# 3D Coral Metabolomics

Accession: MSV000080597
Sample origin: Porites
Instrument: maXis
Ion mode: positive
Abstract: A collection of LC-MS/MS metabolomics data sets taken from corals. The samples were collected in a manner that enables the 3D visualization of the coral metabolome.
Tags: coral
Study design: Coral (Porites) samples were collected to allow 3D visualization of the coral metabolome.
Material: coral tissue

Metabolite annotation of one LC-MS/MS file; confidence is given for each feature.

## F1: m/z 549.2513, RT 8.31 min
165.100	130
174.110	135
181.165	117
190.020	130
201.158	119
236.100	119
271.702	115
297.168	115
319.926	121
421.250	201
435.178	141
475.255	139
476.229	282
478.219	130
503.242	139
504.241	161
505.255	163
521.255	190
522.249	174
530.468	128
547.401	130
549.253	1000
Formula C28H30F2N8O2 ([M+H]+), rings plus double bonds: 17. No structure assigned.
Annotated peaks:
  m/z 236.100 C12H12F2N3+
  m/z 297.168 C17H23F2O2+
  m/z 475.255 C25H31N8O2+
  m/z 476.229 C27H28F2N5O+
  m/z 478.219 C25H26F2N7O+
  m/z 521.255 C27H31F2N8O+
  m/z 549.253 C28H31F2N8O2+ (precursor)

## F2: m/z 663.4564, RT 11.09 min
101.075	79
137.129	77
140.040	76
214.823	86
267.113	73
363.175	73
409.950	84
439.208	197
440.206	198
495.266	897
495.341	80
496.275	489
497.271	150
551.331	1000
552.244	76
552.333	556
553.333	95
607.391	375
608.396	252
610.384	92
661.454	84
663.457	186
Level 3: C42H63O4P | [M+H]+ | Tris(2,4-di-tert-butylphenyl)phosphate or isomer | CC(C)(C)c1cc(C(C)(C)C)ccc1OP(=O)(Oc1ccc(C(C)(C)C)cc1C(C)(C)C)Oc1ccc(C(C)(C)C)cc1C(C)(C)C.
Annotated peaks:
  m/z 495.266 C30H40O4P+
  m/z 551.331 C34H48O4P+
  m/z 607.391 C38H56O4P+
